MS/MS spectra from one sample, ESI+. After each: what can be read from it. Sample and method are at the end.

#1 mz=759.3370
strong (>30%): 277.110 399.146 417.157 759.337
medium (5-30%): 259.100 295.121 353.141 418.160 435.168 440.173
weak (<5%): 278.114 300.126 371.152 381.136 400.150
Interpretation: No annotation. tR 320 s.

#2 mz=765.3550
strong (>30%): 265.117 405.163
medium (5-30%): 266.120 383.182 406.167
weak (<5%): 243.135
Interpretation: Unassigned. tR 320 s.

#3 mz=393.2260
strong (>30%): 153.054 [C8H9O3+]
medium (5-30%): 81.070 [C6H9+] 93.070 [C7H9+] 95.049 [C6H7O+] 95.085 [C7H11+] 107.085 [C8H11+] 109.101 [C8H13+] 114.091 119.085 [C9H11+] 121.101 123.044 [C7H7O2+] 133.101 [C10H13+] 139.039 [C7H7O3+] 145.101 [C11H13+] 147.117 [C11H15+] 149.023 [C8H5O3+] 184.096 193.086 [C11H13O3+] 233.153 [C15H21O2+] 329.210 [C21H29O3+ (loss of CH2O2 + H2O)] 357.205 [C22H29O4+ (loss of 2 H2O)] 375.217 [C22H31O5+ (loss of H2O)]
Interpretation: Composition C22H33O6+; not identified further. tR 323 s.

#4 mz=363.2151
strong (>30%): 95.085 [C7H11+] 123.044 [C7H7O2+] 141.054 [C7H9O3+] 205.158 [C14H21O+] 223.168 [C14H23O2+] 309.184 [C21H25O2+ (loss of 3 H2O)] 327.194 [C21H27O3+ (loss of 2 H2O)] 345.205 [C21H29O4+ (loss of H2O)] 363.215 [C21H31O5+ (precursor)]
medium (5-30%): 81.070 [C6H9+] 95.049 [C6H7O+] 107.085 [C8H11+] 185.096 [C13H13O+] 201.090 [C13H13O2+] 203.106 [C13H15O2+] 211.111 219.101 [C13H15O3+] 221.116 [C13H17O3+] 229.122 [C15H17O2+] 247.132 [C15H19O3+] 281.189 [C20H25O+ (loss of CH6O4)] 299.199 [C20H27O2+ (loss of CH2O2 + H2O)]
Interpretation: Ion C21H31O5+, likely [M+H]+ of C21H30O5; structure open. Class: Prenol lipids. tR 324 s.
Structure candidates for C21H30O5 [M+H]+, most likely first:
- Tricycloalternarene K, CC(CCCC(C)C1=CCC2(C)OC3=C(CC12)C(=O)CCC3O)C(=O)O, p=8%
- CC(CCCC(C)C1=CCC2(C)OC3=C(CC12)C(=O)C(O)CC3)C(=O)O, p=4%
- CC(C=O)=CCCC(C)C1=CCC(C)(O)C1CC1=C(O)CCC(O)C1=O, p=3%
- not listed, p=85%

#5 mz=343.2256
strong (>30%): 109.101 [C8H13+] 123.044 [C7H7O2+]
medium (5-30%): 67.054 [C5H7+] 81.070 [C6H9+] 95.049 [C6H7O+] 105.070 [C8H9+] 107.085 [C8H11+] 119.085 [C9H11+] 133.101 [C10H13+] 145.101 [C11H13+] 147.116 [C11H15+] 155.070 [C8H11O3+] 187.148 [C14H19+] 189.163 [C14H21+] 201.127 [C14H17O+] 261.147 [C16H21O3+ (loss of C6H10)] 287.163 [C18H23O3+ (loss of C4H8)] 293.189 [C21H25O+ (loss of CH6O2)] 311.199 [C21H27O2+ (loss of CH4O)] 325.178 325.215 [C22H29O2+ (loss of H2O)] 343.226 [C22H31O3+ (precursor)]
Interpretation: Composition C22H31O3+; not identified further. tR 327 s.

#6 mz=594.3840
strong (>30%): 157.097 [C7H13N2O2+] 194.117 [C11H16NO2+] 453.306 [C23H41N4O5+] 481.299 594.384 [C30H52N5O7+ (precursor)]
medium (5-30%): 58.065 [C3H8N+] 70.065 [C4H8N+] 114.055 [C5H8NO2+] 166.122 [C10H16NO+] 175.107 [C7H15N2O3+] 195.121 199.144 [C10H19N2O2+] 212.127 [C11H18NO3+] 255.170 [C13H23N2O3+] 271.164 [C13H23N2O4+] 279.205 [C16H27N2O2+] 283.164 [C14H23N2O4+] 340.222 [C17H30N3O4+] 368.254 [C19H34N3O4+] 454.309 566.389 [C29H52N5O6+ (loss of CO)]
weak (<5%): 126.127 [C8H16N+]
Interpretation: Ion C30H52N5O7+, likely [M+H]+ of C30H51N5O7; structure open. tR 327 s.
Structure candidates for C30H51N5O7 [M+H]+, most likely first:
- Destruxin B, CCC(C)C1N=C(O)C2CCCN2C(=O)C(CC(C)C)OC(=O)CCN=C(O)C(C)N(C)C(=O)C(C(C)C)N(C)C1=O, p=11%
- Bursaphelocide-B, CCC(C)C1N=C(O)C2CCCN2C(=O)C(C(C)CC)OC(=O)CCN=C(O)C(C)N(C)C(=O)C(C(C)C)N(C)C1=O, p=4%
- not listed, p=85%

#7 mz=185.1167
strong (>30%): 81.070 [C6H9+] 121.101 123.116 [C9H15+ (loss of CH2O3)] 167.106 [C10H15O2+ (loss of H2O)] 185.117 [C10H17O3+ (precursor)]
medium (5-30%): 67.054 [C5H7+] 79.054 [C6H7+] 93.070 [C7H9+ (loss of C3H8O3)] 95.085 [C7H11+ (loss of C3H6O3)] 125.059 [C7H9O2+ (loss of C3H8O)] 131.085 [C10H11+ (loss of 3 H2O)] 139.075 [C8H11O2+ (loss of C2H6O)] 139.111 [C9H15O+ (loss of CH2O2)] 149.096 [C10H13O+ (loss of 2 H2O)]
weak (<5%): 57.070 [C4H9+] 82.073 97.064 [C6H9O+ (loss of C4H8O2)] 102.091 111.044 122.104 167.070 168.110
Interpretation: Ion C10H17O3+, likely [M+H]+ of C10H16O3; structure open. tR 328 s.

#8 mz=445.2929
strong (>30%): 285.184 [C19H25O2+] 409.272 [C27H37O3+ (loss of 2 H2O)] 427.282 [C27H39O4+ (loss of H2O)] 445.292 [C27H41O5+ (precursor)]
medium (5-30%): 85.066 95.087 113.061 121.066 123.082 137.098 143.085 [C11H11+] 165.090 [C10H13O2+] 179.106 [C11H15O2+] 229.158 [C16H21O+] 267.174 [C19H23O+] 290.180 313.215 [C21H29O2+] 369.241 [C24H33O3+ (loss of C3H8O2)] 391.262 [C27H35O2+ (loss of 3 H2O)] 410.276 426.271 428.285
Interpretation: Composition C27H41O5+; not identified further. tR 329 s.

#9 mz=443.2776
strong (>30%): 311.199 [C21H27O2+] 407.256 [C27H35O3+ (loss of 2 H2O)] 425.267 [C27H37O4+ (loss of H2O)] 443.277 [C27H39O5+ (precursor)]
medium (5-30%): 85.065 [C5H9O+] 97.064 [C6H9O+] 109.064 [C7H9O+] 113.059 [C6H9O2+] 121.064 [C8H9O+] 123.080 [C8H11O+] 173.096 [C12H13O+] 179.106 [C11H15O2+] 217.158 [C15H21O+] 265.158 [C19H21O+] 283.169 [C19H23O2+] 289.176 293.189 [C21H25O+] 295.204 [C21H27O+] 367.225 [C24H31O3+ (loss of C3H8O2)] 389.246 [C27H33O2+ (loss of 3 H2O)] 408.260 426.270
Interpretation: Composition C27H39O5+; not identified further. tR 331 s.

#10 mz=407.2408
strong (>30%): 95.049 [C6H7O+] 105.070 [C8H9+] 109.101 [C8H13+] 119.085 [C9H11+] 123.044 [C7H7O2+] 133.101 [C10H13+] 141.054 [C7H9O3+] 145.101 [C11H13+] 147.116 [C11H15+] 187.148 [C14H19+] 189.163 [C14H21+] 231.137 [C15H19O2+] 311.200 [C21H27O2+ (loss of C2H8O4)] 329.210 [C21H29O3+ (loss of C2H6O3)]
medium (5-30%): 81.070 [C6H9+] 95.085 [C7H11+] 107.085 [C8H11+] 131.085 [C10H11+] 133.028 [C8H5O2+] 221.116 [C13H17O3+] 247.131 293.189 [C21H25O+]
Interpretation: Ion C23H35O6+, likely [M+H]+ of C23H34O6; structure open. tR 332 s.

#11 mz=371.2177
strong (>30%): 163.036 [C7H8NaO3+] 371.218 [C21H32NaO4+ (precursor)]
medium (5-30%): 231.171 [C14H24NaO+]
weak (<5%): 164.039 232.175
Interpretation: Ion C21H32NaO4+, likely [M+Na]+ of C21H32O4; structure open. tR 333 s.
Structure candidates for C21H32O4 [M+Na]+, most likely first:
- ACTG toxin B, CC(C)=CCC=C(C)C1CCC(C)(O)C1CC1=C(O)CCC(O)C1=O, p=6%
- CC(C)=CCCC(C)C1(O)CCC2(C)OC3=C(CC21)C(=O)C(O)CC3, p=6%
- Tricycloalternarene I, CC(C)=CCCC(C)(O)C1CCC2(C)OC3=C(CC12)C(=O)C(O)CC3, p=4%
- not listed, p=84%

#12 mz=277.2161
strong (>30%): 93.070 [C7H9+] 145.101 [C11H13+] 159.116 [C12H15+] 231.174 [C16H23O+ (loss of C2H6O)] 277.217 [C18H29O2+ (precursor)]
medium (5-30%): 67.054 [C5H7+] 81.070 [C6H9+] 95.085 [C7H11+] 105.070 [C8H9+] 107.085 [C8H11+] 119.085 [C9H11+] 121.101 133.101 [C10H13+] 135.116 [C10H15+] 147.116 [C11H15+] 149.132 [C11H17+] 187.111 217.194 [C16H25+ (loss of C2H4O2)] 231.064 259.059 259.170 259.206
Interpretation: Composition C18H29O2+; not identified further. tR 334 s.

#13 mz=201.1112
strong (>30%): 93.070 [C7H9+] 165.090 [C10H13O2+ (loss of 2 H2O)] 183.102 [C10H15O3+ (loss of H2O)] 201.111 [C10H17O4+ (precursor)]
medium (5-30%): 57.070 [C4H9+] 67.054 [C5H7+] 79.054 [C6H7+] 81.070 [C6H9+] 91.054 [C7H7+] 95.085 [C7H11+] 109.101 [C8H13+ (loss of C2H4O4)] 119.085 [C9H11+ (loss of CH6O4)] 121.101 123.044 [C7H7O2+ (loss of C3H10O2)] 123.080 [C8H11O+ (loss of C2H6O3)] 137.096 [C9H13O+ (loss of CH2O2 + H2O)] 145.101 147.080 [C10H11O+ (loss of 3 H2O)] 157.048 158.052 159.116 183.116
Interpretation: Ion C10H17O4+, likely [M+H]+ of C10H16O4; structure open. tR 334 s.

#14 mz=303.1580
strong (>30%): 303.158 [C18H23O4+ (precursor)]
medium (5-30%): 113.059 [C6H9O2+] 163.111 [C11H15O+] 181.049 [C9H9O4+] 248.104 [C14H16O4+•] 285.075
weak (<5%): 69.070 [C5H9+] 81.070 [C6H9+] 93.070 [C7H9+] 95.085 [C7H11+] 107.085 [C8H11+] 109.101 [C8H13+] 122.081 133.101 [C10H13+] 135.117 [C10H15+] 153.018 [C7H5O4+] 153.054 [C8H9O3+] 155.033 [C7H7O4+] 159.116 [C12H15+] 225.126 [C16H17O+ (loss of C2H6O3)] 234.088 [C13H14O4+•] 285.185
Interpretation: Ion C18H23O4+, likely [M+H]+ of C18H22O4; structure open. tR 335 s.
Structure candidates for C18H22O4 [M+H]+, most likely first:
- Solanapyrone A, COc1cc(C2C(C)C=CC3CCCCC32)oc(=O)c1C=O, p=15%
- prosolanapyrone III, CC=CC=CCCCCC=Cc1cc(OC)c(C=O)c(=O)o1, p=10%
- C=C1CCC(=C(C)C)CC1CC1=C(O)C(=O)C(OC)=CC1=O, p=4%
- not listed, p=71%

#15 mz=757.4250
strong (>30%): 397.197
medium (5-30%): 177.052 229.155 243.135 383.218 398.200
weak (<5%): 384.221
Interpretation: Not annotated. tR 335 s.

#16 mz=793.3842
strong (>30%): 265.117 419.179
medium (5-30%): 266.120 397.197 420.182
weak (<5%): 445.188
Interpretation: No annotation. tR 336 s.

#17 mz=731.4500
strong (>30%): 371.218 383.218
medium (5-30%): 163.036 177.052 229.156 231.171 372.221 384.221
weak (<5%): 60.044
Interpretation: No confident match or formula. tR 338 s.

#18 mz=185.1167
strong (>30%): 81.070 [C6H9+] 121.101 167.106 [C10H15O2+ (loss of H2O)] 185.117 [C10H17O3+ (precursor)]
medium (5-30%): 67.054 [C5H7+] 79.054 [C6H7+] 93.070 [C7H9+ (loss of C3H8O3)] 95.085 [C7H11+ (loss of C3H6O3)] 122.104 123.116 [C9H15+ (loss of CH2O3)] 125.059 [C7H9O2+ (loss of C3H8O)] 131.085 [C10H11+ (loss of 3 H2O)] 139.075 [C8H11O2+ (loss of C2H6O)] 139.111 [C9H15O+ (loss of CH2O2)] 149.096 [C10H13O+ (loss of 2 H2O)]
weak (<5%): 57.070 [C4H9+] 82.073 97.065 [C6H9O+ (loss of C4H8O2)] 102.091 111.044 [C6H7O2+ (loss of C4H10O)] 167.070 168.110
Interpretation: Ion C10H17O3+, likely [M+H]+ of C10H16O3; structure open. tR 339 s.

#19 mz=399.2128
strong (>30%): 177.052 [C8H10NaO3+] 245.150 [C14H22NaO2+] 399.212 [C22H32NaO5+ (precursor)]
weak (<5%): 178.055 246.154
Interpretation: Ion C22H32NaO5+, likely [M+Na]+ of C22H32O5; structure open. tR 339 s.

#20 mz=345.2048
strong (>30%): 95.049 [C6H7O+] 121.101 123.044 [C7H7O2+] 141.054 [C7H9O3+] 145.101 [C11H13+] 147.116 [C11H15+] 159.116 [C12H15+] 187.148 [C14H19+] 287.163 [C18H23O3+ (loss of C3H6O)] 309.184 [C21H25O2+ (loss of 2 H2O)] 327.194 [C21H27O3+ (loss of H2O)] 345.204 [C21H29O4+ (precursor)]
medium (5-30%): 81.070 [C6H9+] 97.065 [C6H9O+] 105.070 [C8H9+] 107.085 [C8H11+] 109.101 [C8H13+] 119.085 [C9H11+] 203.142 [C14H19O+] 205.158 [C14H21O+] 281.189 [C20H25O+ (loss of CH2O2 + H2O)] 291.173 [C21H23O+ (loss of 3 H2O)]
Interpretation: Composition C21H29O4+; not identified further. tR 340 s.

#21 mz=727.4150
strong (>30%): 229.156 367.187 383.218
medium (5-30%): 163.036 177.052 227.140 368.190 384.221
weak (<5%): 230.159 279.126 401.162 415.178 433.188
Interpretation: Unassigned. tR 341 s.

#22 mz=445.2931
strong (>30%): 267.174 [C19H23O+] 409.272 [C27H37O3+ (loss of 2 H2O)] 427.283 [C27H39O4+ (loss of H2O)] 445.293 [C27H41O5+ (precursor)]
medium (5-30%): 85.065 [C5H9O+] 95.049 [C6H7O+] 107.085 [C8H11+] 113.059 [C6H9O2+] 123.080 [C8H11O+] 173.096 [C12H13O+] 245.121 257.032 268.177 285.184 [C19H25O2+] 291.126 297.220 [C21H29O+] 313.215 [C21H29O2+] 369.241 [C24H33O3+ (loss of C3H8O2)] 391.262 [C27H35O2+ (loss of 3 H2O)] 410.275 428.286
weak (<5%): 295.204 [C21H27O+]
Interpretation: Composition C27H41O5+; not identified further. tR 342 s.

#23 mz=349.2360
strong (>30%): 81.070 [C6H9+] 95.049 [C6H7O+] 95.085 [C7H11+] 109.101 [C8H13+] 123.044 [C7H7O2+] 141.054 [C7H9O3+] 221.116 [C13H17O3+] 313.215 [C21H29O2+ (loss of 2 H2O)] 331.226 [C21H31O3+ (loss of H2O)] 349.236 [C21H33O4+ (precursor)]
medium (5-30%): 69.070 [C5H9+] 85.065 [C5H9O+] 99.080 [C6H11O+] 107.085 [C8H11+] 121.101 135.116 [C10H15+] 185.096 [C13H13O+] 189.163 [C14H21+] 191.179 [C14H23+] 203.106 [C13H15O2+] 209.189 [C14H25O+] 295.205 [C21H27O+ (loss of 3 H2O)]
Interpretation: Ion C21H33O4+, likely [M+H]+ of C21H32O4; structure open. tR 343 s.

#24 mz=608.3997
strong (>30%): 114.055 [C5H8NO2+] 157.097 [C7H13N2O2+] 194.117 [C11H16NO2+] 453.305 [C23H41N4O5+] 481.300 [C24H41N4O6+]
medium (5-30%): 58.065 [C3H8N+] 86.060 [C4H8NO+] 100.112 [C6H14N+] 166.122 [C10H16NO+] 175.107 [C7H15N2O3+] 182.117 [C10H16NO2+] 195.120 212.127 [C11H18NO3+] 213.159 [C11H21N2O2+] 255.169 [C13H23N2O3+] 271.164 [C13H23N2O4+] 283.164 [C14H23N2O4+] 340.222 [C17H30N3O4+] 368.254 [C19H34N3O4+] 454.308 482.303 608.399 [C31H54N5O7+ (precursor)]
Interpretation: Composition C31H54N5O7+; not identified further. tR 344 s.

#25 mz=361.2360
strong (>30%): 95.049 [C6H7O+] 109.101 [C8H13+] 123.044 [C7H7O2+] 343.225 [C22H31O3+ (loss of H2O)]
medium (5-30%): 67.054 [C5H7+] 81.070 [C6H9+] 107.085 [C8H11+] 119.085 [C9H11+] 125.059 [C7H9O2+] 133.101 [C10H13+] 145.101 [C11H13+] 147.116 [C11H15+] 155.070 [C8H11O3+] 159.116 [C12H15+] 187.148 [C14H19+] 189.163 [C14H21+] 235.132 [C14H19O3+] 261.148 [C16H21O3+] 287.163 [C18H23O3+ (loss of C4H10O)] 293.189 [C21H25O+ (loss of CH8O3)] 311.199 [C21H27O2+ (loss of CH6O2)] 325.215 [C22H29O2+ (loss of 2 H2O)]
Interpretation: Composition C22H33O4+; not identified further. Class: Prenol lipids. tR 345 s.

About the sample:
Species: Alternaria
Instrument: Q Exactive
Material: fungal culture extract
Method: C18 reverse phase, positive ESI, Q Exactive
Extract: ethyl acetate
Time: 3 weeks
Title: Chemical and Genetic Fungal Diversity
Tags: LCMS, ALTERNARIA
